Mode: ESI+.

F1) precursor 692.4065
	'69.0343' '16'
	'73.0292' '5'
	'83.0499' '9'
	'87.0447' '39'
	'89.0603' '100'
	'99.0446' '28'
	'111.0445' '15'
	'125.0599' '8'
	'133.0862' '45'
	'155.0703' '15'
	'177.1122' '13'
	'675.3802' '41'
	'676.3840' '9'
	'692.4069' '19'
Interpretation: Ion C30H62NO16+, likely [M+NH4]+ of C30H58O16; structure open. Estimated probability 0.97. tR 96 s.
Fragment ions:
  692.4069: C30H62NO16+ (precursor)
  675.3802: C30H59O16+
  177.1122: C8H17O4+
  155.0703: C8H11O3+
  133.0862: C6H13O3+
  125.0599: C7H9O2+
  111.0445: C6H7O2+
  99.0446: C5H7O2+
  89.0603: C4H9O2+
  87.0447: C4H7O2+
  83.0499: C5H7O+
  73.0292: C3H5O2+
  69.0343: C4H5O+

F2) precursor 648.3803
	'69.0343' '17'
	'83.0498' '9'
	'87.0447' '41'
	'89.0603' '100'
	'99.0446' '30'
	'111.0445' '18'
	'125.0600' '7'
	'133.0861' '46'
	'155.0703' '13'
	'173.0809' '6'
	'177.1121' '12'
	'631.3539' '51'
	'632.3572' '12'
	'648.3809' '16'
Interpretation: Ion C28H58NO15+, likely [M+NH4]+ of C28H54O15; structure open. Estimated probability 0.95. tR 97 s.
Fragment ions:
  648.3809: C28H58NO15+ (precursor)
  631.3539: C28H55O15+
  177.1121: C8H17O4+
  173.0809: C8H13O4+
  155.0703: C8H11O3+
  133.0861: C6H13O3+
  125.0600: C7H9O2+
  111.0445: C6H7O2+
  99.0446: C5H7O2+
  89.0603: C4H9O2+
  87.0447: C4H7O2+
  83.0498: C5H7O+
  69.0343: C4H5O+
Chance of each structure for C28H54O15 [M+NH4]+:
  OCCOCCOCCOCCOCCOCCOC1COC2C(OCCOCCOCCOCCOCCO)COC12 (in silico), p=14%
  other, p=86%

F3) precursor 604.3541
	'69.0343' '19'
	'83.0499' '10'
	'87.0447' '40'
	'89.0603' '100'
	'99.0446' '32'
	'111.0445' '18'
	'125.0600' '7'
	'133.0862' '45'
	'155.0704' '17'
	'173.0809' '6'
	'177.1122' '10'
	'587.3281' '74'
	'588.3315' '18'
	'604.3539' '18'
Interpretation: Ion C26H54NO14+, likely [M+NH4]+ of C26H50O14; structure open. Estimated probability 0.95. tR 97 s.
Fragment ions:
  604.3539: C26H54NO14+ (precursor)
  587.3281: C26H51O14+
  177.1122: C8H17O4+
  173.0809: C8H13O4+
  155.0704: C8H11O3+
  133.0862: C6H13O3+
  125.0600: C7H9O2+
  111.0445: C6H7O2+
  99.0446: C5H7O2+
  89.0603: C4H9O2+
  87.0447: C4H7O2+
  83.0499: C5H7O+
  69.0343: C4H5O+

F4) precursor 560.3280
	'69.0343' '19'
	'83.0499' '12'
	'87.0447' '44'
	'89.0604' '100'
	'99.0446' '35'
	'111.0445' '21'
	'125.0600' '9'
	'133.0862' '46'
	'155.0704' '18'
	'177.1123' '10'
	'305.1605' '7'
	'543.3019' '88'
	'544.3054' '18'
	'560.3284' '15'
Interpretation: Ion C24H50NO13+, likely [M+NH4]+ of C24H46O13; structure open. Estimated probability 0.97. tR 98 s.
Fragment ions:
  560.3284: C24H50NO13+ (precursor)
  543.3019: C24H47O13+
  305.1605: C14H25O7+
  177.1123: C8H17O4+
  155.0704: C8H11O3+
  133.0862: C6H13O3+
  125.0600: C7H9O2+
  111.0445: C6H7O2+
  99.0446: C5H7O2+
  89.0604: C4H9O2+
  87.0447: C4H7O2+
  83.0499: C5H7O+
  69.0343: C4H5O+

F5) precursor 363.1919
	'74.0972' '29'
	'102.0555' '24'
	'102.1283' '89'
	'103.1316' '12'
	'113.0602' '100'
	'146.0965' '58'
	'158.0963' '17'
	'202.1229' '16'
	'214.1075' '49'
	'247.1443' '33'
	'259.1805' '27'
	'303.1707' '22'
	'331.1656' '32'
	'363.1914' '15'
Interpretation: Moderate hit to Remifentanil Acid, CCC(=O)N(c1ccccc1)C1(C(=O)OC)CCN(CCC(=O)O)CC1; C19H26N2O5 as [M+H]+. The formula is firmer than the structure. tR 103 s.
Fragment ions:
  363.1914: C19H27N2O5+ (precursor)
  331.1656: C18H23N2O4+
  303.1707: C17H23N2O3+
  259.1805: C16H23N2O+
  247.1443: C14H19N2O2+
  214.1075: C10H16NO4+
  202.1229: C13H16NO+
  158.0963: C11H12N+
  146.0965: C10H12N+
  113.0602: C6H9O2+
  102.0555: C4H8NO2+

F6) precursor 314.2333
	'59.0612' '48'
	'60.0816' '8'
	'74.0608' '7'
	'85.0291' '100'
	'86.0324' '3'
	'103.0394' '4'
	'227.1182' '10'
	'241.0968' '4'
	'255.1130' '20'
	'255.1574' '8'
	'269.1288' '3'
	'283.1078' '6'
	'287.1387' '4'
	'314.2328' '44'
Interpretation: Composition C17H32NO4+; not identified further. Class: Fatty Acyls. Estimated probability 1.00. tR 111 s.
Fragment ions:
  314.2328: C17H32NO4+ (precursor)
  103.0394: C4H7O3+
  85.0291: C4H5O2+
  74.0608: C3H8NO+
  60.0816: C3H10N+

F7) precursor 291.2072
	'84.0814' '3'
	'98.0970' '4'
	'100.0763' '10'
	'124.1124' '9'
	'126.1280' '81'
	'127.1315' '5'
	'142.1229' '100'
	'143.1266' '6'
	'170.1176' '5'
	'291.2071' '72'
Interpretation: Ion C17H27N2O2+, likely [M+H]+ of C17H26N2O2; structure open. Estimated probability 0.92. tR 114 s.
Fragment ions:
  291.2071: C17H27N2O2+ (precursor)
  170.1176: C9H16NO2+
  142.1229: C8H16NO+
  126.1280: C8H16N+
  124.1124: C8H14N+
  100.0763: C5H10NO+
  98.0970: C6H12N+

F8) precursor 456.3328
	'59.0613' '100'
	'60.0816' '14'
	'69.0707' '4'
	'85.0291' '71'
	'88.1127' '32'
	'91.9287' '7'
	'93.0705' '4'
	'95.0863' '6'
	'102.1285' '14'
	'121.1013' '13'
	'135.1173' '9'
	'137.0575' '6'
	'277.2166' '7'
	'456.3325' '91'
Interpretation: CAR 18:2;O2, C25H45NO6, [M+H]+; acylcarnitine by its class-specific fragments. Only the carbons, unsaturation and extra oxygens of the chain are known. tR 123 s.
Fragment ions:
  456.3325: C25H46NO6+ (precursor)
  277.2166: C18H29O2+
  135.1173: C10H15+
  121.1013: C9H13+
  102.1285: C6H16N+
  95.0863: C7H11+
  88.1127: C5H14N+
  85.0291: C4H5O2+
  60.0816: C3H10N+

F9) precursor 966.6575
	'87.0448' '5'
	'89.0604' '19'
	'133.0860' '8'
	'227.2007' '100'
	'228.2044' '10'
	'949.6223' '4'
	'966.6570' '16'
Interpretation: Ion C46H96NO19+, likely [M+NH4]+ of C46H92O19; structure open. Estimated probability 0.94. tR 163 s.
Fragment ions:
  966.6570: C46H96NO19+ (precursor)
  227.2007: C14H27O2+
  133.0860: C6H13O3+
  89.0604: C4H9O2+
  87.0448: C4H7O2+
Chance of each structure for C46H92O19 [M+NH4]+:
  CCCCCCCCCCCC(=O)OCCOCCOCCOCCOCCOCCOCCOCCOCCOCCOCCOCCOCCOCCOCCOCCOCCO (in silico), p=19%
  other, p=81%

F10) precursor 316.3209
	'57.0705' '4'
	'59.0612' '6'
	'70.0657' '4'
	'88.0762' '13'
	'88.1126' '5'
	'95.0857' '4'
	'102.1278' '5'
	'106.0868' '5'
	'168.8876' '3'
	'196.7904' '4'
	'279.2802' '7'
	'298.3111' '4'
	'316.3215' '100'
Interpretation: Composition C19H42NO2+; not identified further. Estimated probability 1.00. tR 199 s.
Fragment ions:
  316.3215: C19H42NO2+ (precursor)
  298.3111: C19H40NO+
  95.0857: C7H11+
  57.0705: C4H9+

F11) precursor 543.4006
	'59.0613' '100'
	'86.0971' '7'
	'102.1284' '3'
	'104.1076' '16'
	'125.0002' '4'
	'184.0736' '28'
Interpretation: Composition C29H55N2O7+; not identified further. This ion alone may not settle the call. Estimated probability 0.95. tR 203 s.
Fragment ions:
  184.0736: C9H12O4+•
  104.1076: C5H14NO+
  86.0971: C5H12N+
  59.0613: C2H7N2+

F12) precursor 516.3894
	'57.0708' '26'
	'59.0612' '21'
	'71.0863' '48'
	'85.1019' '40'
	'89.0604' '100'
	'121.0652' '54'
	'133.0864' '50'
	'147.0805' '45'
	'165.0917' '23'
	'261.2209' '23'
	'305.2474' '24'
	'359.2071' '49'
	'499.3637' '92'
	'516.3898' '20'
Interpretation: Composition C28H54NO7+; not identified further. Estimated probability 0.99. tR 219 s.
Fragment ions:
  516.3898: C28H54NO7+ (precursor)
  499.3637: C28H51O7+
  359.2071: C18H31O7+
  261.2209: C18H29O+
  165.0917: C10H13O2+
  147.0805: C10H11O+
  121.0652: C8H9O+
  85.1019: C6H13+
  71.0863: C5H11+
  57.0708: C4H9+

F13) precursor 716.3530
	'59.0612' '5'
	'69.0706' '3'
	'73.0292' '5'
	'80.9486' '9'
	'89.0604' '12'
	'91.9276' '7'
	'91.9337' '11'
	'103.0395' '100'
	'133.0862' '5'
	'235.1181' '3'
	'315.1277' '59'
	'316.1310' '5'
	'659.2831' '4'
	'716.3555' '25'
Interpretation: Ion C39H45F3N7O3+; neutral C39H44F3N7O3, RDBE 20; structure open. tR 248 s.
Fragment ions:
  716.3555: C39H45F3N7O3+ (precursor)
  103.0395: C4H7O3+
  73.0292: C3H5O2+
  59.0612: C2H7N2+

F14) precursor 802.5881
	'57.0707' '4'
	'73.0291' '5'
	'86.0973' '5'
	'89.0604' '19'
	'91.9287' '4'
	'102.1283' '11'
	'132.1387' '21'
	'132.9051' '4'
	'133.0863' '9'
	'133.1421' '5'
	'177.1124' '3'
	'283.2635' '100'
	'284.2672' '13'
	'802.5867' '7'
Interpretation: Composition C40H84NO14+; not identified further. Class: Fatty Acyls. Estimated probability 0.98. tR 288 s.
Fragment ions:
  802.5867: C40H84NO14+ (precursor)
  283.2635: C18H35O2+
  133.0863: C6H13O3+
  89.0604: C4H9O2+
  73.0291: C3H5O2+

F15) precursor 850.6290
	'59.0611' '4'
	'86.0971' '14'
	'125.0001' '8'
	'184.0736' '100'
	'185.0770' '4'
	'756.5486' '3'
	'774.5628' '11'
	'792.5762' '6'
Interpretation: Composition C49H89NO8P+; not identified further. Class: Glycerophospholipids. Estimated probability 0.98. tR 332 s.
Fragment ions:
  774.5628: C46H79O7P+•
  184.0736: C5H15NO4P+
  125.0001: C2H6O4P+
  86.0971: C5H12N+

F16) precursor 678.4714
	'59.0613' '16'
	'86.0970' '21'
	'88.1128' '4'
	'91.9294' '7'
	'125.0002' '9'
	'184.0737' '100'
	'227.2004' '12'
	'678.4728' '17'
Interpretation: Composition C35H69NO9P+; not identified further. Class: Glycerophospholipids. Estimated probability 0.98. tR 337 s.
Fragment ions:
  678.4728: C35H69NO9P+ (precursor)
  227.2004: C14H27O2+
  184.0737: C5H15NO4P+
  125.0002: C2H6O4P+
  88.1128: C5H14N+
  86.0970: C5H12N+

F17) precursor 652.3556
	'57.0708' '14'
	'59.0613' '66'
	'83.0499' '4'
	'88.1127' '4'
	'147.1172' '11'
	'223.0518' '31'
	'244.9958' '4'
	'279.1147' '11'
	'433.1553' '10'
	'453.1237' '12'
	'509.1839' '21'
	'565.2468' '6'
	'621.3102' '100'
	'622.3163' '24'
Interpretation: C36H43FN9O2+ fits the precursor and fragments; [M+H]+ of C36H42FN9O2. Structure not assigned. tR 408 s.
Fragment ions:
  621.3102: C35H38FN8O2+
  565.2468: C31H30FN8O2+
  509.1839: C27H22FN8O2+
  453.1237: C23H14FN8O2+
  279.1147: C17H15N2O2+
  223.0518: C13H7N2O2+
  147.1172: C11H15+
  88.1127: C5H14N+
  83.0499: C5H7O+
  59.0613: C2H7N2+
  57.0708: C4H9+

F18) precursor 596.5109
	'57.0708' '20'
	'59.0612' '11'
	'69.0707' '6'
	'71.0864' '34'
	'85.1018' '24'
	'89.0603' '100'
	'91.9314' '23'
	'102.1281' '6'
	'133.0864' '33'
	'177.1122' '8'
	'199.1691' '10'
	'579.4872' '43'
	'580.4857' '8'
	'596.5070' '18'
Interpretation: Ion C32H70NO8+, likely [M+NH4]+ of C32H66O8; structure open. Class: Organooxygen compounds. Estimated probability 0.94. tR 463 s.
Fragment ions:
  596.5070: C32H70NO8+ (precursor)
  579.4872: C32H67O8+
  199.1691: C12H23O2+
  85.1018: C6H13+
  71.0864: C5H11+
  69.0707: C5H9+
  57.0708: C4H9+
Chance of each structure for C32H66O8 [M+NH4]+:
  CCCCCCCCCCCCCCCCCCOCCOCCOCCOCCOCCOCCOCCO, p=51%
  other, p=49%

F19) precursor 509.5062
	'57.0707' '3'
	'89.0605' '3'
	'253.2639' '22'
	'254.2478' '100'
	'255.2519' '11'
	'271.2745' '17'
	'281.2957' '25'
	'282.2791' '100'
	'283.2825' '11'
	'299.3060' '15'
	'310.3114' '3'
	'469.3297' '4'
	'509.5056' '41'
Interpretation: Ion C32H65N2O2+, likely [M+H]+ of C32H64N2O2; structure open. Class: Fatty Acyls. Estimated probability 0.94. tR 753 s.
Fragment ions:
  509.5056: C32H65N2O2+ (precursor)
  299.3060: C18H39N2O+
  282.2791: C18H36NO+
  281.2957: C18H37N2+
  271.2745: C16H35N2O+
  254.2478: C16H32NO+
  253.2639: C16H33N2+
Chance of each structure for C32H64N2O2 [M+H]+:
  N-[2-(tetradecanoylamino)ethyl]hexadecanamide, CCCCCCCCCCCCCCCC(=O)NCCNC(=O)CCCCCCCCCCCCC, p=50%
  other, p=50%

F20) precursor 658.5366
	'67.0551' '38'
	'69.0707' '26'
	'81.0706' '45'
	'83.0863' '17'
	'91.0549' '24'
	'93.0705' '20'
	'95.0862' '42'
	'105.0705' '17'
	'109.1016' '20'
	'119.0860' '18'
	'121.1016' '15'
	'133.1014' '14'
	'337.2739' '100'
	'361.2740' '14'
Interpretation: diacylglycerol; DG 18:2_20:4; C41H68O5; [M+NH4]+. tR 776 s.
Fragment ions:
  361.2740: C23H37O3+
  337.2739: C21H37O3+
  133.1014: C10H13+
  121.1016: C9H13+
  119.0860: C9H11+
  109.1016: C8H13+
  105.0705: C8H9+
  95.0862: C7H11+
  93.0705: C7H9+
  91.0549: C7H7+
  83.0863: C6H11+
  81.0706: C6H9+
  69.0707: C5H9+
  67.0551: C5H7+

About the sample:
Species: Homo sapiens
Acquired on: Q-Exactive
Preparation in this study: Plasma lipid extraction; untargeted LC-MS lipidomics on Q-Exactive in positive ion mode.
Method: positive mode LC-MS, Q-Exactive
Clinical group: early-stage lung cancer
Material: plasma
Title: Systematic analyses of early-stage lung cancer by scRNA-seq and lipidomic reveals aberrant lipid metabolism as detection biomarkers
